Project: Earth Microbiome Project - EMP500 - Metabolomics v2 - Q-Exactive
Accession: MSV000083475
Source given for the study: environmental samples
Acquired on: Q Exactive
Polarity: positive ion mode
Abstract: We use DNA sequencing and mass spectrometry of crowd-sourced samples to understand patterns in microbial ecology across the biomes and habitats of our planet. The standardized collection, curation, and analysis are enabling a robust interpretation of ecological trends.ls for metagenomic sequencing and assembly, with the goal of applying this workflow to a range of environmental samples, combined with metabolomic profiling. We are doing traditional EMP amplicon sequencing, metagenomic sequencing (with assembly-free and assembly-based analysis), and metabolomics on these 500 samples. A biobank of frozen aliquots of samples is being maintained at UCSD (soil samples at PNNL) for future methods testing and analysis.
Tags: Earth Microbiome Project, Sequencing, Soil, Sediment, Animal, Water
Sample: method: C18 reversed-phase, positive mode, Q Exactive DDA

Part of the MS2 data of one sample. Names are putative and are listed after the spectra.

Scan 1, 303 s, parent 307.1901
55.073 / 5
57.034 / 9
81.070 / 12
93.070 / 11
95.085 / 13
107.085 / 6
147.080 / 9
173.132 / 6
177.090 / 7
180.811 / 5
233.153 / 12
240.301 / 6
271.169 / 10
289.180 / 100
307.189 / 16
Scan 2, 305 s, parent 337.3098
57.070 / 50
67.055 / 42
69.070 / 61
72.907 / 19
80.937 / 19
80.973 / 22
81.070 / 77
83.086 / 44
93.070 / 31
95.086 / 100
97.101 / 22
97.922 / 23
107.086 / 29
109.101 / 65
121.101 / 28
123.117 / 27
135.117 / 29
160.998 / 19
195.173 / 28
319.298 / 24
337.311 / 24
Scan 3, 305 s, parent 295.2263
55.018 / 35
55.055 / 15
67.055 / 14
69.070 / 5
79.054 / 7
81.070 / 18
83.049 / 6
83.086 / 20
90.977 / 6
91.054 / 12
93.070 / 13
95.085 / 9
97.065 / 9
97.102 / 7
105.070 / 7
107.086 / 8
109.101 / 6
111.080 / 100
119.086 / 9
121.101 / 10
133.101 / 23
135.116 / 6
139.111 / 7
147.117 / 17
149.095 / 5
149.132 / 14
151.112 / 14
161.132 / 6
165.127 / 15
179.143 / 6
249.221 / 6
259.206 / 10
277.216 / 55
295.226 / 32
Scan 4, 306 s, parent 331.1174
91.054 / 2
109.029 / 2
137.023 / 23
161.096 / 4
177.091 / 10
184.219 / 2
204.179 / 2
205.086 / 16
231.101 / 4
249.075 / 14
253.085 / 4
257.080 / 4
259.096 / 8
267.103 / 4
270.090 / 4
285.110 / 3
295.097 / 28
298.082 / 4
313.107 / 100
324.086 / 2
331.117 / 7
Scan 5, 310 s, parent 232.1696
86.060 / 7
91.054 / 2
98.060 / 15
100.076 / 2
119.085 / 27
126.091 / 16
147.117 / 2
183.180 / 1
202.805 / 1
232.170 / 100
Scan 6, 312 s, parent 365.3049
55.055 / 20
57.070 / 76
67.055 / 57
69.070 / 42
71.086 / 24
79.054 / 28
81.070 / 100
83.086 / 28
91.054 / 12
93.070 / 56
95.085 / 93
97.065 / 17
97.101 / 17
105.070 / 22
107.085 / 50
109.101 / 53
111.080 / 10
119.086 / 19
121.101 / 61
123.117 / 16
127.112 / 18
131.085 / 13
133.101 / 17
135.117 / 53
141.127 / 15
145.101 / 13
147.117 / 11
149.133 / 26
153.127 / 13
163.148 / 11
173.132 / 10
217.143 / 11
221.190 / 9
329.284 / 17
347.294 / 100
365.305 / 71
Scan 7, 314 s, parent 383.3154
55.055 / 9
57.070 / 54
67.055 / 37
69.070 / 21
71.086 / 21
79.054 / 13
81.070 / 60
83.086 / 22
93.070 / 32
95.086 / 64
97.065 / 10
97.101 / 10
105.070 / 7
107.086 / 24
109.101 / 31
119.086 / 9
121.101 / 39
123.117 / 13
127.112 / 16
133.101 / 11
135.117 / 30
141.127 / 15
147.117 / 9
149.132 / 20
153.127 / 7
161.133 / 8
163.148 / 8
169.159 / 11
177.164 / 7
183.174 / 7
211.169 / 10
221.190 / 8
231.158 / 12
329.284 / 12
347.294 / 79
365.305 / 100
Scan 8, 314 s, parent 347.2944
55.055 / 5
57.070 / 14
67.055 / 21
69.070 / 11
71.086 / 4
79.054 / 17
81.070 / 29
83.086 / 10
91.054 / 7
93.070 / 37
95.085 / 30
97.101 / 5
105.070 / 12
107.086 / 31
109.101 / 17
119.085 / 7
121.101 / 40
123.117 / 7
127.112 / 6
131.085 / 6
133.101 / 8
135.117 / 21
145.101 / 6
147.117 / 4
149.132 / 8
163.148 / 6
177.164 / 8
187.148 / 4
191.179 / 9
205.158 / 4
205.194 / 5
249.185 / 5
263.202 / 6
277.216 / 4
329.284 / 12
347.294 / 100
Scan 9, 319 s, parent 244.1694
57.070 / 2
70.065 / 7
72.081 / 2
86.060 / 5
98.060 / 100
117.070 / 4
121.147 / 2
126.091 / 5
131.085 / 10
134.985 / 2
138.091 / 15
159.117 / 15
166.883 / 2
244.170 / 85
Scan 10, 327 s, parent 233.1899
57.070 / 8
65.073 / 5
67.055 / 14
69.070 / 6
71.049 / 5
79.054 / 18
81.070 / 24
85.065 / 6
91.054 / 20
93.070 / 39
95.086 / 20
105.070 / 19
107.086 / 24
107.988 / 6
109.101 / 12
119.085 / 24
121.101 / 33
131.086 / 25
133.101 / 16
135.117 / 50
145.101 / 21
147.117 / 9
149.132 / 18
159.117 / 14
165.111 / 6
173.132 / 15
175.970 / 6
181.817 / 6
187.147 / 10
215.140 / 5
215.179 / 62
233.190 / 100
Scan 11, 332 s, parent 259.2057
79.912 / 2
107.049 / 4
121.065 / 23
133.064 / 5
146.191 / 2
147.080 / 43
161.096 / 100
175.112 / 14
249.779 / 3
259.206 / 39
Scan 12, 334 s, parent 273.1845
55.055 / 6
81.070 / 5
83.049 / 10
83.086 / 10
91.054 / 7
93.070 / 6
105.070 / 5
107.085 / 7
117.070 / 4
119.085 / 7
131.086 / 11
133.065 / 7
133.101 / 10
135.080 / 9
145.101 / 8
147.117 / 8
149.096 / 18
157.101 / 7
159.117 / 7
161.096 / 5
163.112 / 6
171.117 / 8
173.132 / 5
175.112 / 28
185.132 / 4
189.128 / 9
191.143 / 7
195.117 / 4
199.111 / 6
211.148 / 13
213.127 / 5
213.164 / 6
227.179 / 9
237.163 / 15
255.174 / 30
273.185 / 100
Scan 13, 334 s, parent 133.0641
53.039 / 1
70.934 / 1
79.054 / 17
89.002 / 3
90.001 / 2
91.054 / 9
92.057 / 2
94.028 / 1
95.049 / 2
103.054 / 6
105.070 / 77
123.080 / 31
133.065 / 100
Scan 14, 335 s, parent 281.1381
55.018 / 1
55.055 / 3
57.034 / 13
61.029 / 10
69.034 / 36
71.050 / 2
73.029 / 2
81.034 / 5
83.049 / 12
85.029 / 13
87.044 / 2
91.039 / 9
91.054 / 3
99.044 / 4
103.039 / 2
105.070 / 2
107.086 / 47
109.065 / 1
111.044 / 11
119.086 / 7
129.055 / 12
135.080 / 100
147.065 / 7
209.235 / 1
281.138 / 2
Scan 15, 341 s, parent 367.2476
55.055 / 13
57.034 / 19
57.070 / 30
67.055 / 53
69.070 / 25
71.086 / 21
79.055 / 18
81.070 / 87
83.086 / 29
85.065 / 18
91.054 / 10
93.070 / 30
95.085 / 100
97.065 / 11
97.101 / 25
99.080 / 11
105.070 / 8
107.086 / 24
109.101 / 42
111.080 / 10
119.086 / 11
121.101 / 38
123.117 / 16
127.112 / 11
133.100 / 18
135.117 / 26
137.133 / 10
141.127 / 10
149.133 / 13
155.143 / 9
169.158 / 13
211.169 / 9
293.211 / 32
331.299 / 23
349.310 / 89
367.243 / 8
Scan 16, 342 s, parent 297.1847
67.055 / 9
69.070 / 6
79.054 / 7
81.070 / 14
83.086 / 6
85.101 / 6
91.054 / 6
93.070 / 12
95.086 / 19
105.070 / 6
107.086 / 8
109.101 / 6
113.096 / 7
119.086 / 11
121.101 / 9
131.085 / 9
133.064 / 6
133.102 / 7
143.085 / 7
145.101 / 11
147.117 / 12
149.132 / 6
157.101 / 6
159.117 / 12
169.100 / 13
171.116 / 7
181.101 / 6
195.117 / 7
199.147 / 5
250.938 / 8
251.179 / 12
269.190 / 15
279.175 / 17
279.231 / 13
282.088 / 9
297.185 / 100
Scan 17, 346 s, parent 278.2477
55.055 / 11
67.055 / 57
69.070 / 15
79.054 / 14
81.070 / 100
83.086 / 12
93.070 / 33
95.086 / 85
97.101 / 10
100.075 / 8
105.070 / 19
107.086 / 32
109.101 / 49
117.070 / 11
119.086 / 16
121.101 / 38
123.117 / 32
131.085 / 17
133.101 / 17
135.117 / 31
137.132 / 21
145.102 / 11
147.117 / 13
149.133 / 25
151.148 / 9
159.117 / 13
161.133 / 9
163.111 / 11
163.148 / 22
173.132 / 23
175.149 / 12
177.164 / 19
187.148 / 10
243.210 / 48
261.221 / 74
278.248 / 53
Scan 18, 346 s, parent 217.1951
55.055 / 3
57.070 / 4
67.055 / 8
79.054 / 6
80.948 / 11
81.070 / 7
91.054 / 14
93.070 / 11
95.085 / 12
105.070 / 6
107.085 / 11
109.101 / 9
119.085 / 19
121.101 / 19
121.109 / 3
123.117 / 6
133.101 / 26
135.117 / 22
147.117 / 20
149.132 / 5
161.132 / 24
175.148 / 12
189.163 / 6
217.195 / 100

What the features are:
1 (307.1901): The ion is C18H27O4+.
Peak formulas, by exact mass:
- m/z 57.034 C3H5O+
- m/z 81.070 C6H9+
- m/z 93.070 C7H9+
- m/z 95.085 C7H11+
- m/z 107.085 C8H11+
- m/z 147.080 C10H11O+
- m/z 173.132 C13H17+
- m/z 233.153 C15H21O2+
- m/z 271.169 C18H23O2+
- m/z 289.180 C18H25O3+
- m/z 307.189 C18H27O4+ (precursor)
2 (337.3098): The ion is C22H41O2+. Estimated probability 1.00.
Peak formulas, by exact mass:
- m/z 57.070 C4H9+
- m/z 67.055 C5H7+
- m/z 69.070 C5H9+
- m/z 81.070 C6H9+
- m/z 83.086 C6H11+
- m/z 93.070 C7H9+
- m/z 95.086 C7H11+
- m/z 97.101 C7H13+
- m/z 107.086 C8H11+
- m/z 109.101 C8H13+
- m/z 121.101 C9H13+
- m/z 123.117 C9H15+
- m/z 135.117 C10H15+
- m/z 319.298 C22H39O+
- m/z 337.311 C22H41O2+ (precursor)
3 (295.2263): The ion is C18H31O3+. Estimated probability 1.00.
Peak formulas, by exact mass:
- m/z 55.018 C3H3O+
- m/z 55.055 C4H7+
- m/z 67.055 C5H7+
- m/z 69.070 C5H9+
- m/z 79.054 C6H7+
- m/z 81.070 C6H9+
- m/z 83.049 C5H7O+
- m/z 83.086 C6H11+
- m/z 91.054 C7H7+
- m/z 93.070 C7H9+
- m/z 95.085 C7H11+
- m/z 97.065 C6H9O+
- m/z 97.102 C7H13+
- m/z 105.070 C8H9+
- m/z 107.086 C8H11+
- m/z 109.101 C8H13+
- m/z 111.080 C7H11O+
- m/z 119.086 C9H11+
- m/z 121.101 C9H13+
- m/z 133.101 C10H13+
- m/z 135.116 C10H15+
- m/z 139.111 C9H15O+
- m/z 147.117 C11H15+
- m/z 149.132 C11H17+
- m/z 151.112 C10H15O+
- m/z 161.132 C12H17+
- m/z 165.127 C11H17O+
- m/z 179.143 C12H19O+
- m/z 249.221 C17H29O+
- m/z 259.206 C18H27O+
- m/z 277.216 C18H29O2+
- m/z 295.226 C18H31O3+ (precursor)
4 (331.1174): C18H19O6+; most likely C18H18O6 as [M+H]+. No structure assigned. Estimated probability 0.77.
Peak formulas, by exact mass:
- m/z 137.023 C7H5O3+
- m/z 161.096 C11H13O+
- m/z 177.091 C11H13O2+
- m/z 205.086 C12H13O3+
- m/z 231.101 C14H15O3+
- m/z 249.075 C13H13O5+
- m/z 259.096 C15H15O4+
- m/z 295.097 C18H15O4+
- m/z 313.107 C18H17O5+
- m/z 331.117 C18H19O6+ (precursor)
5 (232.1696): The ion is C15H22NO+. Estimated probability 1.00.
Peak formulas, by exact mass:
- m/z 86.060 C4H8NO+
- m/z 91.054 C7H7+
- m/z 98.060 C5H8NO+
- m/z 100.076 C5H10NO+
- m/z 119.085 C9H11+
- m/z 126.091 C7H12NO+
- m/z 147.117 C11H15+
- m/z 232.170 C15H22NO+ (precursor)
6 (365.3049): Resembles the [M+H]+ spectrum of FA 18:2;O (m/z 297.2424); the precursor differs by +C5H8. That gives C23H40O3 ([M+H]+). The link is tentative. Possibly an in-source product of 7.
Peak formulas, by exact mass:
- m/z 55.055 C4H7+
- m/z 57.070 C4H9+
- m/z 67.055 C5H7+
- m/z 69.070 C5H9+
- m/z 71.086 C5H11+
- m/z 79.054 C6H7+
- m/z 81.070 C6H9+
- m/z 83.086 C6H11+
- m/z 91.054 C7H7+
- m/z 93.070 C7H9+
- m/z 95.085 C7H11+
- m/z 97.065 C6H9O+
- m/z 97.101 C7H13+
- m/z 105.070 C8H9+
- m/z 107.085 C8H11+
- m/z 109.101 C8H13+
- m/z 111.080 C7H11O+
- m/z 119.086 C9H11+
- m/z 121.101 C9H13+
- m/z 123.117 C9H15+
- m/z 131.085 C10H11+
- m/z 133.101 C10H13+
- m/z 135.117 C10H15+
- m/z 145.101 C11H13+
- m/z 147.117 C11H15+
- m/z 149.133 C11H17+
- m/z 153.127 C10H17O+
- m/z 163.148 C12H19+
- m/z 173.132 C13H17+
- m/z 221.190 C15H25O+
- m/z 329.284 C23H37O+
- m/z 347.294 C23H39O2+
- m/z 365.305 C23H41O3+ (precursor)
7 (383.3154): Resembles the [M+H]+ spectrum of FA 22:1 (m/z 339.3258); the precursor differs by +CO2. Likely C23H42O4, observed as [M+H]+. The formula is firmer than the structure.
Peak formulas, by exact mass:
- m/z 55.055 C4H7+
- m/z 57.070 C4H9+
- m/z 67.055 C5H7+
- m/z 69.070 C5H9+
- m/z 71.086 C5H11+
- m/z 81.070 C6H9+
- m/z 83.086 C6H11+
- m/z 93.070 C7H9+
- m/z 95.086 C7H11+
- m/z 97.065 C6H9O+
- m/z 97.101 C7H13+
- m/z 107.086 C8H11+
- m/z 109.101 C8H13+
- m/z 121.101 C9H13+
- m/z 123.117 C9H15+
- m/z 127.112 C8H15O+
- m/z 135.117 C10H15+
- m/z 141.127 C9H17O+
- m/z 149.132 C11H17+
- m/z 163.148 C12H19+
- m/z 177.164 C13H21+
- m/z 347.294 C23H39O2+
- m/z 365.305 C23H41O3+
8 (347.2944): The ion is C23H39O2+. Possibly an in-source product of 6.
Peak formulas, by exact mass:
- m/z 55.055 C4H7+
- m/z 57.070 C4H9+
- m/z 67.055 C5H7+
- m/z 69.070 C5H9+
- m/z 71.086 C5H11+
- m/z 79.054 C6H7+
- m/z 81.070 C6H9+
- m/z 83.086 C6H11+
- m/z 91.054 C7H7+
- m/z 93.070 C7H9+
- m/z 95.085 C7H11+
- m/z 97.101 C7H13+
- m/z 105.070 C8H9+
- m/z 107.086 C8H11+
- m/z 109.101 C8H13+
- m/z 119.085 C9H11+
- m/z 121.101 C9H13+
- m/z 123.117 C9H15+
- m/z 127.112 C8H15O+
- m/z 131.085 C10H11+
- m/z 133.101 C10H13+
- m/z 135.117 C10H15+
- m/z 145.101 C11H13+
- m/z 147.117 C11H15+
- m/z 149.132 C11H17+
- m/z 163.148 C12H19+
- m/z 177.164 C13H21+
- m/z 187.148 C14H19+
- m/z 191.179 C14H23+
- m/z 205.158 C14H21O+
- m/z 205.194 C15H25+
- m/z 249.185 C16H25O2+
- m/z 277.216 C18H29O2+
- m/z 329.284 C23H37O+
- m/z 347.294 C23H39O2+ (precursor)
9 (244.1694): Tentative composition C16H22NO+.
Peak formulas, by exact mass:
- m/z 70.065 C4H8N+
- m/z 86.060 C4H8NO+
- m/z 98.060 C5H8NO+
- m/z 117.070 C9H9+
- m/z 126.091 C7H12NO+
- m/z 131.085 C10H11+
- m/z 138.091 C8H12NO+
- m/z 159.117 C12H15+
- m/z 244.170 C16H22NO+ (precursor)
10 (233.1899): The ion is C16H25O+.
Peak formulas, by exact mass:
- m/z 57.070 C4H9+
- m/z 67.055 C5H7+
- m/z 69.070 C5H9+
- m/z 71.049 C4H7O+
- m/z 79.054 C6H7+
- m/z 81.070 C6H9+
- m/z 85.065 C5H9O+
- m/z 91.054 C7H7+
- m/z 93.070 C7H9+
- m/z 95.086 C7H11+
- m/z 105.070 C8H9+
- m/z 107.086 C8H11+
- m/z 109.101 C8H13+
- m/z 119.085 C9H11+
- m/z 121.101 C9H13+
- m/z 131.086 C10H11+
- m/z 133.101 C10H13+
- m/z 135.117 C10H15+
- m/z 145.101 C11H13+
- m/z 147.117 C11H15+
- m/z 149.132 C11H17+
- m/z 159.117 C12H15+
- m/z 173.132 C13H17+
- m/z 215.179 C16H23+
- m/z 233.190 C16H25O+ (precursor)
11 (259.2057): The ion is C18H27O+.
Chance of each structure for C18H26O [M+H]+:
- Cc1cc2c(cc1O)C1(C)CCCC(C)(C)C1CC2 (0.26)
- COc1ccc2c(c1)CCC1C(C)(C)CCCC21C (0.09)
- CCCC12CCCC1(C)C(C)Cc1ccc(O)cc12 (0.05)
- Tonalide, CC(=O)c1cc2c(cc1C)C(C)(C)C(C)CC2(C)C (0.05)
- not listed (0.55)
Peak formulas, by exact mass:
- m/z 107.049 C7H7O+
- m/z 121.065 C8H9O+
- m/z 133.064 C9H9O+
- m/z 147.080 C10H11O+
- m/z 161.096 C11H13O+
- m/z 175.112 C12H15O+
- m/z 259.206 C18H27O+ (precursor)
12 (273.1845): The ion is C18H25O2+. Estimated probability 1.00.
Peak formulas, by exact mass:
- m/z 55.055 C4H7+
- m/z 81.070 C6H9+
- m/z 83.049 C5H7O+
- m/z 83.086 C6H11+
- m/z 91.054 C7H7+
- m/z 93.070 C7H9+
- m/z 105.070 C8H9+
- m/z 107.085 C8H11+
- m/z 117.070 C9H9+
- m/z 119.085 C9H11+
- m/z 131.086 C10H11+
- m/z 133.065 C9H9O+
- m/z 133.101 C10H13+
- m/z 135.080 C9H11O+
- m/z 145.101 C11H13+
- m/z 147.117 C11H15+
- m/z 149.096 C10H13O+
- m/z 157.101 C12H13+
- m/z 159.117 C12H15+
- m/z 161.096 C11H13O+
- m/z 163.112 C11H15O+
- m/z 171.117 C13H15+
- m/z 173.132 C13H17+
- m/z 175.112 C12H15O+
- m/z 185.132 C14H17+
- m/z 189.128 C13H17O+
- m/z 191.143 C13H19O+
- m/z 195.117 C15H15+
- m/z 199.111 C14H15O+
- m/z 211.148 C16H19+
- m/z 213.127 C15H17O+
- m/z 213.164 C16H21+
- m/z 227.179 C17H23+
- m/z 237.163 C18H21+
- m/z 255.174 C18H23O+
- m/z 273.185 C18H25O2+ (precursor)
13 (133.0641): The ion is C9H9O+. Estimated probability 1.00.
Peak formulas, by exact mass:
- m/z 79.054 C6H7+
- m/z 91.054 C7H7+
- m/z 103.054 C8H7+
- m/z 105.070 C8H9+
- m/z 133.065 C9H9O+ (precursor)
14 (281.1381): The ion is C15H21O5+. Estimated probability 1.00.
Chance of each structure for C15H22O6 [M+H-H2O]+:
- Cc1ccc(C2OC(CO)C(O)C(C(O)CO)O2)cc1C (0.27)
- Cc1ccc(C2OCC(O)C(C(O)C(O)CO)O2)cc1C (0.09)
- Cc1ccc(C2OCC(O)C(C(O)C(O)CO)O2)c(C)c1 (0.07)
- not listed (0.57)
Peak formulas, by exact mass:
- m/z 57.034 C3H5O+
- m/z 61.029 C2H5O2+
- m/z 69.034 C4H5O+
- m/z 81.034 C5H5O+
- m/z 83.049 C5H7O+
- m/z 85.029 C4H5O2+
- m/z 91.039 C3H7O3+
- m/z 99.044 C5H7O2+
- m/z 107.086 C8H11+
- m/z 111.044 C6H7O2+
- m/z 119.086 C9H11+
- m/z 129.055 C6H9O3+
- m/z 135.080 C9H11O+
- m/z 147.065 C6H11O4+
- m/z 281.138 C15H21O5+ (precursor)
15 (367.2476): The ion is C21H35O5+. This ion alone may not settle the call. Estimated probability 0.96.
Peak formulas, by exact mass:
- m/z 55.055 C4H7+
- m/z 57.034 C3H5O+
- m/z 57.070 C4H9+
- m/z 67.055 C5H7+
- m/z 69.070 C5H9+
- m/z 71.086 C5H11+
- m/z 79.055 C6H7+
- m/z 81.070 C6H9+
- m/z 83.086 C6H11+
- m/z 85.065 C5H9O+
- m/z 91.054 C7H7+
- m/z 93.070 C7H9+
- m/z 95.085 C7H11+
- m/z 97.065 C6H9O+
- m/z 97.101 C7H13+
- m/z 99.080 C6H11O+
- m/z 105.070 C8H9+
- m/z 107.086 C8H11+
- m/z 109.101 C8H13+
- m/z 111.080 C7H11O+
- m/z 119.086 C9H11+
- m/z 121.101 C9H13+
- m/z 123.117 C9H15+
- m/z 127.112 C8H15O+
- m/z 133.100 C10H13+
- m/z 135.117 C10H15+
- m/z 137.133 C10H17+
- m/z 141.127 C9H17O+
- m/z 149.133 C11H17+
- m/z 155.143 C10H19O+
- m/z 169.158 C11H21O+
- m/z 211.169 C13H23O2+
- m/z 293.211 C18H29O3+
16 (297.1847): The ion is C20H25O2+.
Peak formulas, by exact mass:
- m/z 67.055 C5H7+
- m/z 69.070 C5H9+
- m/z 79.054 C6H7+
- m/z 81.070 C6H9+
- m/z 83.086 C6H11+
- m/z 85.101 C6H13+
- m/z 91.054 C7H7+
- m/z 93.070 C7H9+
- m/z 95.086 C7H11+
- m/z 105.070 C8H9+
- m/z 107.086 C8H11+
- m/z 109.101 C8H13+
- m/z 113.096 C7H13O+
- m/z 119.086 C9H11+
- m/z 121.101 C9H13+
- m/z 131.085 C10H11+
- m/z 133.064 C9H9O+
- m/z 133.102 C10H13+
- m/z 143.085 C11H11+
- m/z 145.101 C11H13+
- m/z 147.117 C11H15+
- m/z 149.132 C11H17+
- m/z 157.101 C12H13+
- m/z 159.117 C12H15+
- m/z 169.100 C13H13+
- m/z 181.101 C14H13+
- m/z 195.117 C15H15+
- m/z 251.179 C19H23+
- m/z 269.190 C19H25O+
- m/z 279.175 C20H23O+
- m/z 297.185 C20H25O2+ (precursor)
17 (278.2477): The ion is C18H32NO+.
Peak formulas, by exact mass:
- m/z 55.055 C4H7+
- m/z 67.055 C5H7+
- m/z 69.070 C5H9+
- m/z 79.054 C6H7+
- m/z 81.070 C6H9+
- m/z 83.086 C6H11+
- m/z 93.070 C7H9+
- m/z 95.086 C7H11+
- m/z 97.101 C7H13+
- m/z 100.075 C5H10NO+
- m/z 105.070 C8H9+
- m/z 107.086 C8H11+
- m/z 109.101 C8H13+
- m/z 117.070 C9H9+
- m/z 119.086 C9H11+
- m/z 121.101 C9H13+
- m/z 123.117 C9H15+
- m/z 131.085 C10H11+
- m/z 133.101 C10H13+
- m/z 135.117 C10H15+
- m/z 137.132 C10H17+
- m/z 145.102 C11H13+
- m/z 147.117 C11H15+
- m/z 149.133 C11H17+
- m/z 151.148 C11H19+
- m/z 161.133 C12H17+
- m/z 163.111 C11H15O+
- m/z 163.148 C12H19+
- m/z 175.149 C13H19+
- m/z 177.164 C13H21+
- m/z 243.210 C18H27+
- m/z 261.221 C18H29O+
- m/z 278.248 C18H32NO+ (precursor)
18 (217.1951): The ion is C16H25+.
Peak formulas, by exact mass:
- m/z 55.055 C4H7+
- m/z 57.070 C4H9+
- m/z 67.055 C5H7+
- m/z 79.054 C6H7+
- m/z 81.070 C6H9+
- m/z 91.054 C7H7+
- m/z 93.070 C7H9+
- m/z 95.085 C7H11+
- m/z 105.070 C8H9+
- m/z 107.085 C8H11+
- m/z 109.101 C8H13+
- m/z 119.085 C9H11+
- m/z 121.101 C9H13+
- m/z 123.117 C9H15+
- m/z 133.101 C10H13+
- m/z 135.117 C10H15+
- m/z 147.117 C11H15+
- m/z 149.132 C11H17+
- m/z 161.132 C12H17+
- m/z 175.148 C13H19+
- m/z 189.163 C14H21+
- m/z 217.195 C16H25+ (precursor)
